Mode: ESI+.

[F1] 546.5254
149.1316 100
273.2568 86 C20H33+
217.1946 65 C16H25+
163.1470 59
121.1006 52
109.1006 50 C8H13+
123.1162 48
135.1162 43
177.1624 41
203.1785 40 C15H23+
What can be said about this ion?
C36H68NO2+; most likely C36H64O2 as [M+NH4]+. No structure assigned. Confidence 0.94. RT = 18.0 min

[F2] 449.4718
449.4695 100 C31H61O+ (precursor)
169.1579 24 C11H21O+
97.1008 12 C7H13+
95.0856 12 C7H11+
431.4583 12 C31H59+ (H2O lost)
109.1002 11 C8H13+
111.1155 8
125.1307 7
241.2540 6
227.2371 5 C15H31O+
What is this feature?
Best ion formula, uncertain: C31H61O+. Confidence 0.79. RT = 18.5 min

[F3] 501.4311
483.4171 100 C33H55O2+ (H2O lost)
423.3969 81 C31H51+ (C2H6O3 lost)
191.1788 46
484.4234 39
233.2243 37
424.4020 26
163.1472 23
149.1312 14
149.0955 12 C10H13O+
167.1068 12 C10H15O2+
Best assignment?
C33H57O3+; most likely C33H56O3 as [M+H]+. No structure assigned. Class: Prenol lipids. Confidence 0.99. RT = 17.8 min

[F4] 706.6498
437.4131 100 C32H53+
409.3803 85 C30H49+
191.1792 47
438.4156 33
203.1781 28 C15H23+
205.1945 27 C15H25+
410.3850 27
151.0749 25 C9H11O2+
411.3959 23 C30H51+
231.2099 22 C17H27+
Annotation?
C48H84NO2+; most likely C48H80O2 as [M+NH4]+. No structure assigned. Confidence 0.98. RT = 17.8 min

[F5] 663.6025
191.1796 100
407.3660 88 C30H47+
149.1324 62
409.3824 56 C30H49+
161.1319 41 C12H17+
109.1001 41 C8H13+
135.1160 39
219.2104 38 C16H27+
163.1476 38
121.1003 38
Identity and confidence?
C46H79O2+; most likely C46H78O2 as [M+H]+. No structure assigned. Class: Prenol lipids. Confidence 0.91. RT = 19.2 min.
Structure candidates for C46H78O2 [M+H]+, most likely first: C=C(C)C1CCC2(C)CCC3(C)C(CCC4C5(C)CCC(OC(=O)CCCCCCCC=CCCCCCC)C(C)(C)C5CCC43C)C12 (in silico) (0.06); CCCCCCC=CCCCCCCCC(=O)OC1CCC2(C)C(CCC3(C)C2CCC2C4=CC(C)(C)CCC4(C)CCC23C)C1(C)C (in silico) (0.05); something else (0.89)

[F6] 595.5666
447.4550 100 C31H59O+
448.4600 31
433.4400 18 C30H57O+
429.4453 17
109.1006 8 C8H13+
97.1009 8 C7H13+
137.1310 8
95.0860 8 C7H11+
111.1170 7 C8H15+
83.0881 6
Which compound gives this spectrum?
The ion is C38H75O4+. Confidence 0.98. RT = 19.1 min

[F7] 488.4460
471.4182 100 C32H55O2+ (NH3 lost)
409.3824 39 C30H49+ (C2H9NO2 lost)
205.1949 37 C15H25+
472.4205 35
219.2100 21 C16H27+
191.1789 18
137.1326 17
411.3964 16 C30H51+ (C2H7NO2 lost)
109.1006 16 C8H13+
410.3837 16
What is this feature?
The ion is C32H58NO2+. Confidence 1.00. RT = 19.4 min

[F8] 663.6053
149.1316 100
109.1003 83 C8H13+
409.3825 65 C30H49+
191.1809 62
95.0859 61 C7H11+
81.0704 60 C6H9+
121.1001 57
137.1312 55
135.1157 54
189.1625 48 C14H21+
What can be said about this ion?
C46H79O2+; most likely C46H78O2 as [M+H]+. No structure assigned. Confidence 0.91. RT = 18.8 min.
Structure candidates for C46H78O2 [M+H]+, most likely first: C=C(C)C1CCC2(C)CCC3(C)C(CCC4C5(C)CCC(OC(=O)CCCCCCCC=CCCCCCC)C(C)(C)C5CCC43C)C12 (in silico) (0.06); CCCCCCC=CCCCCCCCC(=O)OC1CCC2(C)C(CCC3(C)C2CCC2C4=CC(C)(C)CCC4(C)CCC23C)C1(C)C (in silico) (0.05); something else (0.89)

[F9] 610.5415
313.2739 100 C19H37O3+
337.2732 87 C21H37O3+
575.5023 31 C37H67O4+ (H2O + NH3 lost)
338.2780 23
447.4555 22 C31H59O+
314.2771 20
145.1220 16 C8H17O2+
576.5049 12
263.2356 10 C18H31O+
95.0853 9 C7H11+
Which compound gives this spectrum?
Fragments are those of a diacylglycerol. Mass fits DG 16:0_18:2, C37H68O5, as [M+NH4]+. Double-bond positions are not determined. RT = 19.6 min

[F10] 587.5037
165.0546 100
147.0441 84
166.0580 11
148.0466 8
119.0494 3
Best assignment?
No confident match or formula. RT = 18.3 min

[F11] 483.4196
191.1782 100
483.4184 99 C33H55O2+ (precursor)
423.3971 97 C31H51+ (C2H4O2 lost)
481.5517 53
233.2254 52 C17H29+
163.1479 48
424.3994 37
149.1320 32
189.1630 28 C14H21+
203.1789 24 C15H23+
Best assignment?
The ion is C33H55O2+. Confidence 0.94. RT = 17.8 min

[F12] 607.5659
141.0907 100 C8H13O2+
447.4557 35 C31H59O+
95.0858 24 C7H11+
448.4576 15
123.0807 14 C8H11O+
97.1009 12 C7H13+
142.0942 10
143.1047 7
111.1169 7 C8H15+
429.4422 6
Best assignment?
The ion is C39H75O4+. Confidence 0.97. RT = 19.0 min

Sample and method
Source given for the study: eudicotyledons
MS platform: Maxis II q-TOF
Preparation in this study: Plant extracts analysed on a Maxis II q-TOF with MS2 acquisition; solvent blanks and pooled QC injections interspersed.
Study: Various plant parts
Keywords: Euphorbia, LC-MS
